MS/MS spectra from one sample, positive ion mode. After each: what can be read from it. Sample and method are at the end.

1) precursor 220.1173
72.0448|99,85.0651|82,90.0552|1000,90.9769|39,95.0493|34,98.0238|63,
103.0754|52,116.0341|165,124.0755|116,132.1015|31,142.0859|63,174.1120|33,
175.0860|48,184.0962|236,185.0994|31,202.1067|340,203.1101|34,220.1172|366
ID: [M+H]+ of pantothenic acid (C9H17NO5); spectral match. C(CNC(=O)C(O)C(C)(C)CO)C(=O)O. Class: Organic oxygen compounds > Organooxygen compounds. RT 0.6 min.
Peak formulas, by exact mass: 72.0448 C3H6NO+; 85.0651 C5H9O+; 90.0552 C3H8NO2+; 95.0493 C6H7O+; 98.0238 C4H4NO2+; 103.0754 C5H11O2+ (*C(O)C(C)(C)CO); 116.0341 C4H6NO3+ (*C(=O)NCCC(=O)O); 124.0755 C7H10NO+ (C2H8O4 lost); 142.0859 C7H12NO2+ (C2H6O3 lost); 174.1120 C8H16NO3+ (CH2O2 lost); 184.0962 C9H14NO3+ (2 H2O lost); 202.1067 C9H16NO4+ (H2O lost); 220.1172 C9H18NO5+ (precursor)

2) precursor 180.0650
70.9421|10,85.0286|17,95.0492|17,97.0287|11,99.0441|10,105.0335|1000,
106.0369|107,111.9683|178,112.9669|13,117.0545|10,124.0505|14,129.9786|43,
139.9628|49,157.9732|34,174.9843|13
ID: Ion formula C9H10NO3+; adduct and structure open. Likely class: Benzene and substituted derivatives. Confidence 1.00. RT 1.6 min.
Peak formulas, by exact mass: 105.0335 C7H5O+ (C2H5NO2 lost)

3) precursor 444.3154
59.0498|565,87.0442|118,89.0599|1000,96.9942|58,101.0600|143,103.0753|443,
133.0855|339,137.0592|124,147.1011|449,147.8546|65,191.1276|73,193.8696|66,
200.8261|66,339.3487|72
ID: Ion C20H46NO9+, likely [M+NH4]+ of C20H42O9; structure open. Likely class: Organooxygen compounds. Confidence 0.98. RT 3.1 min.
Peak formulas, by exact mass: 59.0498 C3H7O+; 87.0442 C4H7O2+; 89.0599 C4H9O2+; 101.0600 C5H9O2+; 103.0753 C5H11O2+; 133.0855 C6H13O3+; 137.0592 C8H9O2+; 147.1011 C7H15O3+; 191.1276 C9H19O4+

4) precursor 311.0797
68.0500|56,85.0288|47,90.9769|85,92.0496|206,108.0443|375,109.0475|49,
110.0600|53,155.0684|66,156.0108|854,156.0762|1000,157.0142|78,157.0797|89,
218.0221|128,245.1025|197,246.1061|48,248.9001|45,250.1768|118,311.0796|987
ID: Neutral formula C12H14N4O4S ([M+H]+); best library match Sulfadimethoxine, SMILES COc1cc(NS(=O)(=O)c2ccc(N)cc2)nc(OC)n1. The isomer Sulfadoxine (COc1ncnc(NS(=O)(=O)c2ccc(N)cc2)c1OC) fits about as well. RT 3.3 min.
Peak formulas, by exact mass: 92.0496 C6H6N+; 108.0443 C6H6NO+; 110.0600 C6H8NO+; 156.0108 C6H6NO2S+; 156.0762 C6H10N3O2+; 218.0221 C6H8N3O4S+ (C6H7N lost); 245.1025 C12H13N4O2+ (H2O2S lost); 311.0796 C12H15N4O4S+ (precursor)

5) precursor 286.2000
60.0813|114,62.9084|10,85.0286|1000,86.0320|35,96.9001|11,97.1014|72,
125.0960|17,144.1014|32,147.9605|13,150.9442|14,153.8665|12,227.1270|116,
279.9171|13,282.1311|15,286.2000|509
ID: Ion formula C15H28NO4+; adduct and structure open. Likely class: Fatty Acyls. Confidence 1.00. RT 3.1 min.
Peak formulas, by exact mass: 60.0813 C3H10N+; 85.0286 C4H5O2+; 97.1014 C7H13+; 227.1270 C12H19O4+ (C3H9N lost); 286.2000 C15H28NO4+ (precursor)

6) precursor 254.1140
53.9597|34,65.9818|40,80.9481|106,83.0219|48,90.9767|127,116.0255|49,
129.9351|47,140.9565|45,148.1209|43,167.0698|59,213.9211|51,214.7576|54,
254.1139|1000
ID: No confident match or formula. RT 2.4 min.

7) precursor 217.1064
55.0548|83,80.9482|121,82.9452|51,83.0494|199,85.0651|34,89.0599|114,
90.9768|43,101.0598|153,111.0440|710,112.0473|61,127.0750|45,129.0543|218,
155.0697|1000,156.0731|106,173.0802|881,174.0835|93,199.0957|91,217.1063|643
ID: Ion formula C10H17O5+; adduct and structure open. Confidence 0.99. RT 2.7 min.
Peak formulas, by exact mass: 55.0548 C4H7+; 83.0494 C5H7O+; 89.0599 C4H9O2+; 101.0598 C5H9O2+; 111.0440 C6H7O2+; 127.0750 C7H11O2+ (C3H6O3 lost); 129.0543 C6H9O3+ (C4H8O2 lost); 155.0697 C8H11O3+ (C2H6O2 lost); 173.0802 C8H13O4+ (C2H4O lost); 199.0957 C10H15O4+ (H2O lost); 217.1063 C10H17O5+ (precursor)

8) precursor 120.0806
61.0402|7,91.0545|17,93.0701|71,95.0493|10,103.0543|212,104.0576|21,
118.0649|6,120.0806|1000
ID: Ion formula C8H10N+; adduct and structure open. Confidence 1.00. RT 0.5 min.
Peak formulas, by exact mass: 91.0545 C7H7+ (CH3N lost); 93.0701 C7H9+ (HCN lost); 103.0543 C8H7+ (NH3 lost); 120.0806 C8H10N+ (precursor)

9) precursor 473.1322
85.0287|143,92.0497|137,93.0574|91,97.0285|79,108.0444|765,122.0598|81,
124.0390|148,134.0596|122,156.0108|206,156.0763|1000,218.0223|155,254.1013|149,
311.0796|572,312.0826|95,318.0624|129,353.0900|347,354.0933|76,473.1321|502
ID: Ion C18H25N4O9S+, likely [M+H]+ of C18H24N4O9S; structure open. Likely class: Benzene and substituted derivatives. Confidence 0.98. RT 2.8 min.
Ranked candidates for C18H24N4O9S [M+H]+: 0.18 COc1cc(NS(=O)(=O)c2ccc(NC3OC(CO)C(O)C(O)C3O)cc2)nc(OC)n1 (in silico); 0.82 something else
Peak formulas, by exact mass: 85.0287 C4H5O2+; 92.0497 C6H6N+; 97.0285 C5H5O2+; 108.0444 C6H6NO+; 122.0598 C7H8NO+; 124.0390 C6H6NO2+; 134.0596 C8H8NO+; 156.0108 C6H6NO2S+; 156.0763 C6H10N3O2+; 218.0223 C6H8N3O4S+; 254.1013 C12H16NO5+; 318.0624 C10H14N4O6S+•; 473.1321 C18H25N4O9S+ (precursor)

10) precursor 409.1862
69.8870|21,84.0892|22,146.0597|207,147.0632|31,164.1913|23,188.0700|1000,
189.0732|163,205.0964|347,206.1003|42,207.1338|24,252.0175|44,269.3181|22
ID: Ion formula C22H25N4O4+; adduct and structure open. Confidence 0.99. RT 1.0 min.
Ranked candidates for C11H12N2O2 [2M+H]+: 0.30 Tryptophan, NC(Cc1c[nH]c2ccccc12)C(=O)O; 0.70 something else
Peak formulas, by exact mass: 146.0597 C9H8NO+; 188.0700 C11H10NO2+; 205.0964 C11H13N2O2+

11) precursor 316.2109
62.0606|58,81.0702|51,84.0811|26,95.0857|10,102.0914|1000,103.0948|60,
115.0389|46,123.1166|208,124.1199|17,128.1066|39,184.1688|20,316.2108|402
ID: Ion C16H30NO5+, likely [M+H]+ of C16H29NO5; structure open. Likely class: Fatty Acyls. Confidence 0.92. RT 2.1 min.
Ranked candidates for C16H29NO5 [M+H]+: 0.11 COC(=O)CCC(=O)OCCN1C(C)(C)CC(O)CC1(C)C; 0.03 CC1(C)CC(OC(=O)CCCC(=O)O)CC(C)(C)N1CCO (in silico); 0.03 COC(=O)CCC(=O)OC1CC(C)(C)N(CCO)C(C)(C)C1 (in silico); 0.83 something else
Peak formulas, by exact mass: 62.0606 C2H8NO+; 81.0702 C6H9+; 102.0914 C5H12NO+; 115.0389 C5H7O3+; 123.1166 C9H15+; 316.2108 C16H30NO5+ (precursor)

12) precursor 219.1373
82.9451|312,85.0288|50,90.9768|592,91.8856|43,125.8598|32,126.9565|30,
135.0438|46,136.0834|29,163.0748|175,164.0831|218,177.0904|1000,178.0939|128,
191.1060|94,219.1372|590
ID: Ion formula C14H19O2+; adduct and structure open. Possibly formed in the source. Confidence 0.95. RT 2.9 min.
Peak formulas, by exact mass: 85.0288 C4H5O2+; 135.0438 C8H7O2+ (C6H12 lost); 163.0748 C10H11O2+ (C4H8 lost); 164.0831 C10H12O2+•; 177.0904 C11H13O2+ (C3H6 lost); 191.1060 C12H15O2+ (C2H4 lost); 219.1372 C14H19O2+ (precursor)

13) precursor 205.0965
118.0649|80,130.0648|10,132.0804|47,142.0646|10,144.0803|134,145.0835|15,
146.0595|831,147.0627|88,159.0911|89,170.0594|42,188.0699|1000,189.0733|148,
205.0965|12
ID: Neutral formula C11H12N2O2 ([M+H]+); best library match Tryptophan, SMILES c12ccccc1c(CC(N)C(=O)O)c[nH]2. Ambiguous: O=C(O)CNCc1c[nH]c2ccccc12 fits too. (Organoheterocyclic compounds > Indoles and derivatives). RT 1.0 min.
Peak formulas, by exact mass: 118.0649 C8H8N+ (C3H5NO2 lost); 130.0648 C9H8N+ (C2H5NO2 lost); 132.0804 C9H10N+ (C2H3NO2 lost); 142.0646 C10H8N+ (CH5NO2 lost); 144.0803 C10H10N+ (CH3NO2 lost); 146.0595 C9H8NO+ (C2H5NO lost); 159.0911 C10H11N2+ (CH2O2 lost); 170.0594 C11H8NO+ (H2O + NH3 lost); 188.0699 C11H10NO2+ (NH3 lost); 205.0965 C11H13N2O2+ (precursor)

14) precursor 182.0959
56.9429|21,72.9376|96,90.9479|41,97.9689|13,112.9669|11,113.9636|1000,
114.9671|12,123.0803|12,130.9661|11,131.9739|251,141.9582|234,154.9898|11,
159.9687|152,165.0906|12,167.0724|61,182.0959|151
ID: Unknown. RT 2.5 min.

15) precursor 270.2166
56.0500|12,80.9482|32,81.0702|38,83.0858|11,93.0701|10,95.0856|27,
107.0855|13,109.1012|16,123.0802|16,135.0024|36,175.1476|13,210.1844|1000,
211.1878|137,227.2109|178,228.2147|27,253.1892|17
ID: Ion C14H28N3O2+, likely [M+H]+ of C14H27N3O2; structure open. Confidence 0.90. RT 3.3 min.
Peak formulas, by exact mass: 210.1844 C13H24NO+ (CH4N2O lost); 227.2109 C13H27N2O+ (HNCO lost)

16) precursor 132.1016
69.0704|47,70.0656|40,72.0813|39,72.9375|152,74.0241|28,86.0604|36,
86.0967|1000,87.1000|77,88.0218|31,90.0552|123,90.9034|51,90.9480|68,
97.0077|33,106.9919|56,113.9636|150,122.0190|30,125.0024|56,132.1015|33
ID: Ion C6H14NO2+, likely [M+H]+ of C6H13NO2; structure open. Likely class: Carboxylic acids and derivatives. Confidence 0.97. RT 0.6 min.
Ranked candidates for C6H13NO2 [M+H]+: 0.29 Leucine, CC(C)CC(N)C(=O)O; 0.12 Isoleucine, CCC(C)C(N)C(=O)O; 0.05 Norleucine, CCCCC(N)C(=O)O; 0.54 something else
Peak formulas, by exact mass: 69.0704 C5H9+ (CH5NO2 lost); 86.0967 C5H12N+ (CH2O2 lost); 90.0552 C3H8NO2+ (C3H6 lost); 132.1015 C6H14NO2+ (precursor)

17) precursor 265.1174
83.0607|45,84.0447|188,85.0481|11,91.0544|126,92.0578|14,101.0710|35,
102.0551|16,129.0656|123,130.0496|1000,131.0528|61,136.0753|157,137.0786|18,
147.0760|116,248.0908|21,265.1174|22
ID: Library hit: Phenylacetylglutamine; C13H16N2O4; [M+H]+; NC(=O)CCC(NC(=O)Cc1ccccc1)C(=O)O. RT 1.9 min.
Peak formulas, by exact mass: 83.0607 C4H7N2+; 84.0447 C4H6NO+; 91.0544 C7H7+ benzyl/tropylium; 101.0710 C4H9N2O+; 102.0551 C4H8NO2+; 129.0656 C5H9N2O2+; 130.0496 C5H8NO3+ (*C(CCC(N)=O)C(=O)O); 136.0753 C8H10NO+ (*NC(=O)Cc1ccccc1); 147.0760 C5H11N2O3+ (*NC(CCC(N)=O)C(=O)O); 248.0908 C13H14NO4+ (NH3 lost); 265.1174 C13H17N2O4+ (precursor)

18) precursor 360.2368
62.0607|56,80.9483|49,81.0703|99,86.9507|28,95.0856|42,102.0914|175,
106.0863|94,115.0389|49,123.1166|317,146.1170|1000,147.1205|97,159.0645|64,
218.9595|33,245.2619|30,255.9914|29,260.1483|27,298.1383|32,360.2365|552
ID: Ion C18H34NO6+, likely [M+H]+ of C18H33NO6; structure open. Confidence 0.95. RT 2.4 min.
Ranked candidates for C18H33NO6 [M+H]+: 0.04 COC(=O)CCC(=O)OC1CC(C)(C)N(OCC(C)(C)O)C(C)(C)C1; 0.03 CC(C)(O)CON1C(C)(C)CC(OC(=O)CCCC(=O)O)CC1(C)C; 0.03 CC1(C)CC(O)CC(C)(C)N1CCOCCOC(=O)CCCC(=O)O (in silico); 0.90 something else
Peak formulas, by exact mass: 62.0607 C2H8NO+; 81.0703 C6H9+; 95.0856 C7H11+; 102.0914 C5H12NO+; 106.0863 C4H12NO2+; 115.0389 C5H7O3+; 123.1166 C9H15+; 146.1170 C7H16NO2+; 159.0645 C7H11O4+; 360.2365 C18H34NO6+ (precursor)

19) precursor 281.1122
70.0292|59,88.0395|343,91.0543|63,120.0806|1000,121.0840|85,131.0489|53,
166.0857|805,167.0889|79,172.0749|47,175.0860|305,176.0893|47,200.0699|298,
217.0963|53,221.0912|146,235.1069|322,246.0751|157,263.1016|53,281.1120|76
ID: Asp-Phe, C13H16N2O5, [M+H]+, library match (level 2). SMILES NC(CC(=O)O)C(=O)NC(Cc1ccccc1)C(=O)O. Compound class: Organic acids and derivatives > Carboxylic acids and derivatives. RT 1.0 min.
Peak formulas, by exact mass: 70.0292 C3H4NO+; 88.0395 C3H6NO2+; 91.0543 C7H7+ benzyl/tropylium; 120.0806 C8H10N+ phenylalanine immonium; 131.0489 C9H7O+; 166.0857 C9H12NO2+ (*NC(Cc1ccccc1)C(=O)O); 172.0749 C11H10NO+; 175.0860 C10H11N2O+; 200.0699 C12H10NO2+ (CH7NO3 lost); 217.0963 C12H13N2O2+ (CH2O2 + H2O lost); 221.0912 C11H13N2O3+ (*C(N)C(=O)NC(Cc1ccccc1)C(=O)O); 235.1069 C12H15N2O3+ (CH2O2 lost); 246.0751 C13H12NO4+ (H2O + NH3 lost); 263.1016 C13H15N2O4+ (H2O lost); 281.1120 C13H17N2O5+ (precursor)

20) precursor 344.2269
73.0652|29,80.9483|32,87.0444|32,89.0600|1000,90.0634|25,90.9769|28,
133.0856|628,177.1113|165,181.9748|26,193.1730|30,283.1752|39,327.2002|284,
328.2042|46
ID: C14H30O8, seen as [M+NH4]+; assigned to heptaethylene glycol, OCCOCCOCCOCCOCCOCCOCCO. Likely class: Organooxygen compounds. Confidence 0.96. RT 2.2 min.
Ranked candidates for C14H30O8 [M+NH4]+: 0.96 heptaethylene glycol, OCCOCCOCCOCCOCCOCCOCCO; 0.04 something else
Peak formulas, by exact mass: 89.0600 C4H9O2+ (*CCOCCO); 133.0856 C6H13O3+ (*CCOCCOCCO); 177.1113 C8H17O4+ (*CCOCCOCCOCCO); 327.2002 C14H31O8+ (NH3 lost)

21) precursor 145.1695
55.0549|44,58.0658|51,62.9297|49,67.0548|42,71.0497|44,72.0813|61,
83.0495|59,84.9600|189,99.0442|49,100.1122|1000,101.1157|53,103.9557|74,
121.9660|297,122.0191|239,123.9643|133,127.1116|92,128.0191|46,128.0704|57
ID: Ion C8H21N2+, likely [M+H]+ of C8H20N2; structure open. Likely class: Organonitrogen compounds. Confidence 0.91. RT 2.3 min.
Ranked candidates for C8H20N2 [M+H]+: 0.27 N,N'-diethylbutane-1,4-diamine, CCNCCCCNCC; 0.73 something else
Peak formulas, by exact mass: 55.0549 C4H7+ (C4H14N2 lost); 58.0658 C3H8N+ (C5H13N lost); 67.0548 C5H7+ (C3H14N2 lost); 72.0813 C4H10N+ (C4H11N lost); 100.1122 C6H14N+ (C2H7N lost)

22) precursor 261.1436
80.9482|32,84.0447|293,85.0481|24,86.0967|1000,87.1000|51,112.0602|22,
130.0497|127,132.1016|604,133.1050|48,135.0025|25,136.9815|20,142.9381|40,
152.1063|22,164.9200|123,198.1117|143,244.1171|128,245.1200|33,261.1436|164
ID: Neutral formula C11H20N2O5 ([M+H]+); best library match gamma-Glutamylleucine, SMILES C(O)(CCC(N)C(=O)O)=NC(CC(C)C)C(=O)O. Regioisomers cannot be ruled out by MS2. Belongs to Organic acids and derivatives / Carboxylic acids and derivatives. RT 1.1 min.
Peak formulas, by exact mass: 84.0447 C4H6NO+; 86.0967 C5H12N+; 130.0497 C5H8NO3+; 132.1016 C6H14NO2+; 152.1063 C9H14NO+; 198.1117 C10H16NO3+ (CH5NO2 lost); 244.1171 C11H18NO5+ (NH3 lost); 261.1436 C11H21N2O5+ (precursor)

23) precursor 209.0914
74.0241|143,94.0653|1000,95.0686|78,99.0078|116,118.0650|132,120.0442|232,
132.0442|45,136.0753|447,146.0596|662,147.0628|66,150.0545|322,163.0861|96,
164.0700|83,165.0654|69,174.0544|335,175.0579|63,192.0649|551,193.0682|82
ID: Neutral formula C10H12N2O3 ([M+H]+); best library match Kynurenine, SMILES Nc1ccccc1C(=O)CC(N)C(=O)O. Class: Organooxygen compounds. RT 0.5 min.
Peak formulas, by exact mass: 74.0241 C2H4NO2+; 94.0653 C6H8N+ (*c1ccccc1N); 99.0078 C4H3O3+; 118.0650 C8H8N+ (C2H5NO3 lost); 120.0442 C7H6NO+ (*C(=O)c1ccccc1N); 132.0442 C8H6NO+ (C2H7NO2 lost); 136.0753 C8H10NO+ (*CC(=O)c1ccccc1N); 146.0596 C9H8NO+ (CH5NO2 lost); 150.0545 C8H8NO2+ (C2H5NO lost); 163.0861 C9H11N2O+ (CH2O2 lost); 164.0700 C9H10NO2+ (CH3NO lost); 174.0544 C10H8NO2+ (H2O + NH3 lost); 192.0649 C10H10NO3+ (NH3 lost)

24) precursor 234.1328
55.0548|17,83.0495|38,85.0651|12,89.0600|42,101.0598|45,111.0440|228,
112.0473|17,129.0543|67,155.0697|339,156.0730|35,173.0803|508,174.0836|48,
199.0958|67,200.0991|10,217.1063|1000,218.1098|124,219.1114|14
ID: Ion formula C10H20NO5+; adduct and structure open. Confidence 1.00. RT 2.7 min.
Peak formulas, by exact mass: 89.0600 C4H9O2+; 101.0598 C5H9O2+; 111.0440 C6H7O2+; 129.0543 C6H9O3+; 155.0697 C8H11O3+ (C2H9NO2 lost); 173.0803 C8H13O4+ (C2H7NO lost); 199.0958 C10H15O4+ (H2O + NH3 lost); 217.1063 C10H17O5+ (NH3 lost)

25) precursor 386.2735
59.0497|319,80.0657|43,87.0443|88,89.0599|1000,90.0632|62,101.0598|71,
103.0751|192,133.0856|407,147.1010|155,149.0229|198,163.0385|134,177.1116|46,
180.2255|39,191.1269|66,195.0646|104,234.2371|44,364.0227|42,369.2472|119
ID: Ion C17H40NO8+, likely [M+NH4]+ of C17H36O8; structure open. Likely class: Organooxygen compounds. Confidence 0.96. RT 2.8 min.
Peak formulas, by exact mass: 59.0497 C3H7O+; 87.0443 C4H7O2+; 89.0599 C4H9O2+; 101.0598 C5H9O2+; 103.0751 C5H11O2+; 133.0856 C6H13O3+; 147.1010 C7H15O3+; 177.1116 C8H17O4+; 191.1269 C9H19O4+; 369.2472 C17H37O8+ (NH3 lost)

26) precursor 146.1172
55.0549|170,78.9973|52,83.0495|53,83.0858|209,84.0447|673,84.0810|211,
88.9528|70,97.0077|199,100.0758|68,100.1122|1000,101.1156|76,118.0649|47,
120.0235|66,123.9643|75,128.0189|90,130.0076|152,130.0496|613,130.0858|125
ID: Ion formula C7H16NO2+; adduct and structure open. Likely class: Carboxylic acids and derivatives. Confidence 1.00. RT 0.6 min.
Peak formulas, by exact mass: 55.0549 C4H7+ (C3H9NO2 lost); 83.0495 C5H7O+ (C2H9NO lost); 83.0858 C6H11+ (CH5NO2 lost); 84.0447 C4H6NO+ (C3H10O lost); 84.0810 C5H10N+ (C2H6O2 lost); 100.0758 C5H10NO+ (C2H6O lost); 100.1122 C6H14N+ (CH2O2 lost); 130.0858 C6H12NO2+ (CH4 lost)

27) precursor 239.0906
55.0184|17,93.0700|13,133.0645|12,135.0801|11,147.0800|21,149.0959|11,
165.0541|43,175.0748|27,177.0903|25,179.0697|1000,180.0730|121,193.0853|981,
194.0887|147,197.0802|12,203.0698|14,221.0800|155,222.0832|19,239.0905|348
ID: Ion C12H15O5+, likely [M+H]+ of C12H14O5; structure open. Confidence 0.79. RT 2.9 min.
Ranked candidates for C12H14O5 [M+H]+: 0.40 3-carboxy-4-methyl-5-propylene-2-furanpropanoic acid, CC=Cc1oc(CCC(=O)O)c(C(=O)O)c1C; 0.05 3,4-dimethyl-5-carboxyethyl-2-furanacrylic acid, Cc1c(C=CC(=O)O)oc(CCC(=O)O)c1C; 0.55 something else
Peak formulas, by exact mass: 165.0541 C9H9O3+ (C3H6O2 lost); 179.0697 C10H11O3+ (C2H4O2 lost); 193.0853 C11H13O3+ (CH2O2 lost); 221.0800 C12H13O4+ (H2O lost); 239.0905 C12H15O5+ (precursor)

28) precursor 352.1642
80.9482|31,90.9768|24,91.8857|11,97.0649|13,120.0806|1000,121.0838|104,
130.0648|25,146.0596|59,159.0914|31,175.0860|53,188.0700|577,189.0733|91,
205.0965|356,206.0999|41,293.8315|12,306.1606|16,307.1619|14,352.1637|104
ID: [M+H]+, C20H21N3O3, NC(Cc1ccccc1)C(=O)NC(Cc1c[nH]c2ccccc12)C(=O)O, H-phe-trp-oh [level 2]. Class: Organic acids and derivatives > Carboxylic acids and derivatives. RT 2.9 min.
Peak formulas, by exact mass: 120.0806 C8H10N+ phenylalanine immonium; 130.0648 C9H8N+ indolylmethyl (quinolinium); 146.0596 C9H8NO+; 159.0914 C10H11N2+ tryptophan immonium; 175.0860 C10H11N2O+; 188.0700 C11H10NO2+ (*C(Cc1c[nH]c2ccccc12)C(=O)O); 205.0965 C11H13N2O2+ (*NC(Cc1c[nH]c2ccccc12)C(=O)O); 306.1606 C19H20N3O+ (CH2O2 lost); 352.1637 C20H22N3O3+ (precursor)

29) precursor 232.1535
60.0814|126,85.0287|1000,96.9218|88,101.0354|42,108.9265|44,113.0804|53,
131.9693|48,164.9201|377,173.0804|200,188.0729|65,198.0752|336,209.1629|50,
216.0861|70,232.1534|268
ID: CAR 4:0, C11H21NO4, [M+H]+; acylcarnitine by its class-specific fragments. RT 0.6 min.
Peak formulas, by exact mass: 60.0814 C3H10N+; 85.0287 C4H5O2+; 173.0804 C8H13O4+ (C3H9N lost); 232.1534 C11H22NO4+ (precursor)

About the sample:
Organism: Homo sapiens
Instrument: Q Exactive
Study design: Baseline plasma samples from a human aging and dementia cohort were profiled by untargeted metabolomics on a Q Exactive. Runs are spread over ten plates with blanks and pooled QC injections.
This injection: material: blood plasma
Dataset: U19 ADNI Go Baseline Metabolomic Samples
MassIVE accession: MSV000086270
